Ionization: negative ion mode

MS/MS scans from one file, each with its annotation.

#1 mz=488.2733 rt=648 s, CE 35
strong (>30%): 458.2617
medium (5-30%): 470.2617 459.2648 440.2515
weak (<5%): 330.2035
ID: Likely formula C21H39N5O8 ([M-H]-, ion C21H38N5O8-).
Peak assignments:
  m/z 330.2035 C15H28N3O5-
  m/z 440.2515 C20H34N5O6- loss of CH4O2
  m/z 458.2617 C20H36N5O7- loss of CH2O
  m/z 470.2617 C21H36N5O7- loss of H2O

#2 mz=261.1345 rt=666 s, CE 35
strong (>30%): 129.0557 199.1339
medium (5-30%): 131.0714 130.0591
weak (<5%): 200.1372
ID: Likely formula C12H22O6 ([M-H]-, ion C12H21O6-). Likely class: Fatty Acyls.
Possible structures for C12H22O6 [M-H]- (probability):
  2,3-dihydroxy-2,3-bis(2-methylpropyl)butanedioic acid, CC(C)CC(O)(C(=O)O)C(O)(CC(C)C)C(=O)O, p=0.22
  2,3-dibutyl-2,3-dihydroxybutanedioic acid, CCCCC(O)(C(=O)O)C(O)(CCCC)C(=O)O, p=0.14
  2,3-di(butan-2-yl)-2,3-dihydroxybutanedioic acid, CCC(C)C(O)(C(=O)O)C(O)(C(=O)O)C(C)CC, p=0.04
  other, p=0.60
Peak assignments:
  m/z 129.0557 C6H9O3-
  m/z 131.0714 C6H11O3-
  m/z 199.1339 C11H19O3- loss of CH2O3

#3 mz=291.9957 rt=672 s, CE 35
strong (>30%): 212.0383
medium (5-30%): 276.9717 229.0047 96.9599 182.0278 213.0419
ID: Likely formula C9H11NO6S2 ([M-H]-, ion C9H10NO6S2-).
Peak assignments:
  m/z 96.9599 HO4S-
  m/z 182.0278 C8H8NO2S-
  m/z 212.0383 C9H10NO3S- loss of SO3
  m/z 229.0047 C8H7NO5S-•
  m/z 276.9717 C8H7NO6S2-•

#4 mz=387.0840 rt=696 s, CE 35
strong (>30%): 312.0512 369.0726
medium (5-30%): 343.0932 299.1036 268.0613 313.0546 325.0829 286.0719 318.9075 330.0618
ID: Likely formula C18H16N2O8 ([M-H]-, ion C18H15N2O8-).
Peak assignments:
  m/z 268.0613 C15H10NO4-
  m/z 286.0719 C15H12NO5-
  m/z 299.1036 C16H15N2O4- loss of C2O4
  m/z 312.0512 C16H10NO6- loss of C2H5NO2
  m/z 325.0829 C17H13N2O5- loss of CH2O3
  m/z 330.0618 C16H12NO7- loss of C2H3NO
  m/z 343.0932 C17H15N2O6- loss of CO2
  m/z 369.0726 C18H13N2O7- loss of H2O

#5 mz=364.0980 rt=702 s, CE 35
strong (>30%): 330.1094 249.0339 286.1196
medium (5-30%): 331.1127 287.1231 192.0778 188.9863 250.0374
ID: Likely formula C16H19N3O5S ([M-H]-, ion C16H18N3O5S-).
Possible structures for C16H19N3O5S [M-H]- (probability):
  amoxicillin diketopiperazine, CC1(C)SC(C2NC(=O)C(c3ccc(O)cc3)NC2=O)NC1C(=O)O, p=0.15
  Amoxicillin, CC1(C)SC2C(NC(=O)C(N)c3ccc(O)cc3)C(=O)N2C1C(=O)O, p=0.12
  other, p=0.73
Peak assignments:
  m/z 188.9863 C6H5O5S-
  m/z 192.0778 C9H10N3O2-
  m/z 249.0339 C11H9N2O3S-
  m/z 286.1196 C15H16N3O3- loss of CH2O2S
  m/z 330.1094 C16H16N3O5- loss of H2S

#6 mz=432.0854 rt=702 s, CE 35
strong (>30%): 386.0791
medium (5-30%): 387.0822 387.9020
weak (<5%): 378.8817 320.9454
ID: The ion is C17H19N3NaO7S-. Another ion of the same compound would help confirm this.
Peak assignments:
  m/z 386.0791 C16H17N3NaO5S- loss of CH2O2

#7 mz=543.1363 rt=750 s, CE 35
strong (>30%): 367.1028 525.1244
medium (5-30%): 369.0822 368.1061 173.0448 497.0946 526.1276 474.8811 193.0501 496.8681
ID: Likely formula C23H28O15 ([M-H]-, ion C23H27O15-).
Peak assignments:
  m/z 173.0448 C7H9O5-
  m/z 193.0501 C10H9O4-
  m/z 367.1028 C17H19O9-
  m/z 369.0822 C16H17O10-
  m/z 497.0946 C21H21O14- loss of C2H6O
  m/z 525.1244 C23H25O14- loss of H2O

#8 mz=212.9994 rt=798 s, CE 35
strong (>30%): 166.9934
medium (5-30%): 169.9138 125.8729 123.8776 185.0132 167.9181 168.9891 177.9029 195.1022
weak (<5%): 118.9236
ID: The ion is C4H3F6O3-.
Peak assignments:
  m/z 166.9934 C3HF6O- loss of CH2O2

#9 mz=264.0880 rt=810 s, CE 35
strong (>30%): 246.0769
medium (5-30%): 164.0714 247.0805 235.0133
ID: Likely formula C13H15NO5 ([M-H]-, ion C13H14NO5-).
Possible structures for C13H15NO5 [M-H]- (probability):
  N-succinyl-phenylalanine, O=C(O)CCC(=O)NC(Cc1ccccc1)C(=O)O, p=0.15
  other, p=0.85
Peak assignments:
  m/z 164.0714 C9H10NO2-
  m/z 246.0769 C13H12NO4- loss of H2O

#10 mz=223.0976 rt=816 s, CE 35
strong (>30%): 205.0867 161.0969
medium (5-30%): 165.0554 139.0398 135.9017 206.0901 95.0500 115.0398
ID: Likely formula C12H16O4 ([M-H]-, ion C12H15O4-).
Possible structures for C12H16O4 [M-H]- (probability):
  Senkyunolide-H, CCCC=C1OC(=O)C2=C1CCC(O)C2O, p=0.13
  CC(C)(O)C=Cc1c(O)cc(CO)cc1O (in silico), p=0.10
  1-Butanone, 3-methyl-1-(2,4,6-trihydroxy-3-methylphenyl)-, Cc1c(O)cc(O)c(C(=O)CC(C)C)c1O, p=0.05
  other, p=0.72
Peak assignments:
  m/z 95.0500 C6H7O-
  m/z 115.0398 C5H7O3-
  m/z 139.0398 C7H7O3- loss of C5H8O
  m/z 161.0969 C11H13O- loss of CH2O3
  m/z 165.0554 C9H9O3- loss of C3H6O
  m/z 205.0867 C12H13O3- loss of H2O

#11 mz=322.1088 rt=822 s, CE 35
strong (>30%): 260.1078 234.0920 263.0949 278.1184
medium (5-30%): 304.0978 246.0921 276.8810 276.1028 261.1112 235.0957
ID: The ion is C19H16NO4-.
Peak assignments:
  m/z 234.0920 C16H12NO- loss of C3H4O3
  m/z 246.0921 C17H12NO- loss of C2H4O3
  m/z 260.1078 C18H14NO- loss of CH2O3
  m/z 263.0949 C17H13NO2-•
  m/z 276.1028 C18H14NO2- loss of CH2O2
  m/z 278.1184 C18H16NO2- loss of CO2
  m/z 304.0978 C19H14NO3- loss of H2O

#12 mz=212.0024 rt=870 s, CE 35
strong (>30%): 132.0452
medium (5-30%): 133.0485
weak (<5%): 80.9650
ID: Likely formula C8H7NO4S ([M-H]-, ion C8H6NO4S-).
Possible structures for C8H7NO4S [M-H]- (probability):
  Indoxyl sulfate, O=S(=O)(O)Oc1c[nH]c2ccccc12, p=0.32
  other, p=0.68
Peak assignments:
  m/z 80.9650 HO3S-
  m/z 132.0452 C8H6NO- loss of SO3

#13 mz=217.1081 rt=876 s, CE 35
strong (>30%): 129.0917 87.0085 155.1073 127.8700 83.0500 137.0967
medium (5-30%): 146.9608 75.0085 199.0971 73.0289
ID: Likely formula C10H18O5 ([M-H]-, ion C10H17O5-).
Peak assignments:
  m/z 73.0289 C3H5O2-
  m/z 75.0085 C2H3O3-
  m/z 83.0500 C5H7O-
  m/z 87.0085 C3H3O3-
  m/z 129.0917 C7H13O2- loss of C3H4O3
  m/z 137.0967 C9H13O- loss of CH4O4
  m/z 155.1073 C9H15O2- loss of CH2O3
  m/z 199.0971 C10H15O4- loss of H2O

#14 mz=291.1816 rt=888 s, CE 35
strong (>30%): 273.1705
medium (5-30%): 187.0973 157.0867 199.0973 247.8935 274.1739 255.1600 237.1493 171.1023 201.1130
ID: Likely formula C14H28O6 ([M-H]-, ion C14H27O6-). Likely class: Fatty Acyls.
Peak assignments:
  m/z 157.0867 C8H13O3-
  m/z 171.1023 C9H15O3-
  m/z 187.0973 C9H15O4-
  m/z 201.1130 C10H17O4- loss of C4H10O2
  m/z 237.1493 C14H21O3- loss of 3 H2O
  m/z 255.1600 C14H23O4- loss of 2 H2O
  m/z 273.1705 C14H25O5- loss of H2O

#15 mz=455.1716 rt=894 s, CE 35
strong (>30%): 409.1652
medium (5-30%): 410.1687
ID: The ion is C25H27O8-.
Peak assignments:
  m/z 409.1652 C24H25O6- loss of CH2O2

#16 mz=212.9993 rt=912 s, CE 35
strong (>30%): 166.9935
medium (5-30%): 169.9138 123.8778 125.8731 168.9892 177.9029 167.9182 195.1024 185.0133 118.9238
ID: The ion is C4H3F6O3-.
Peak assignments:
  m/z 166.9935 C3HF6O- loss of CH2O2

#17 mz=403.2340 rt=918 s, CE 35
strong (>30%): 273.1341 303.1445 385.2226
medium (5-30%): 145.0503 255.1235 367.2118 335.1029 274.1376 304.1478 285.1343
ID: Likely formula C20H36O8 ([M-H]-, ion C20H35O8-). Likely class: Fatty Acyls.
Peak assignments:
  m/z 145.0503 C6H9O4-
  m/z 255.1235 C13H19O5-
  m/z 273.1341 C13H21O6-
  m/z 285.1343 C14H21O6-
  m/z 303.1445 C14H23O7-
  m/z 367.2118 C20H31O6- loss of 2 H2O
  m/z 385.2226 C20H33O7- loss of H2O

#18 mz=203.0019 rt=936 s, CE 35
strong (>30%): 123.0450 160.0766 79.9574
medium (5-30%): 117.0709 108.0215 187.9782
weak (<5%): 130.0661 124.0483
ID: Likely formula C7H8O5S ([M-H]-, ion C7H7O5S-). Likely class: Organic sulfuric acids and derivatives.
Peak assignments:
  m/z 123.0450 C7H7O2- loss of SO3

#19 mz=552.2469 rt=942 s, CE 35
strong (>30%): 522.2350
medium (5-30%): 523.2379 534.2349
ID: Likely formula C28H35N5O7 ([M-H]-, ion C28H34N5O7-). Likely class: Polypeptides.
Possible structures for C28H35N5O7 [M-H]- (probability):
  NCC(=O)NC(Cc1ccccc1)C(=O)NC(CO)C(=O)N1CCCC1C(=O)NC(Cc1ccccc1)C(=O)O, p=0.15
  NC(CO)C(=O)NC(Cc1ccccc1)C(=O)NCC(=O)N1CCCC1C(=O)NC(Cc1ccccc1)C(=O)O (in silico), p=0.04
  NC(Cc1ccccc1)C(=O)NCC(=O)NC(CO)C(=O)N1CCCC1C(=O)NC(Cc1ccccc1)C(=O)O (in silico), p=0.04
  other, p=0.77
Peak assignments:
  m/z 522.2350 C27H32N5O6- loss of CH2O
  m/z 534.2349 C28H32N5O6- loss of H2O

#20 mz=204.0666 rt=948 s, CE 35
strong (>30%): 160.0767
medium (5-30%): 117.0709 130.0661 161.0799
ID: Likely formula C11H11NO3 ([M-H]-, ion C11H10NO3-).
Possible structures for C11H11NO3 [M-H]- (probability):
  N-Cinnamoylglycine, O=C(O)CNC(=O)C=Cc1ccccc1, p=0.48
  other, p=0.52
Peak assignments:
  m/z 117.0709 C9H9- loss of C2HNO3
  m/z 130.0661 C9H8N- loss of C2H2O3
  m/z 160.0767 C10H10NO- loss of CO2
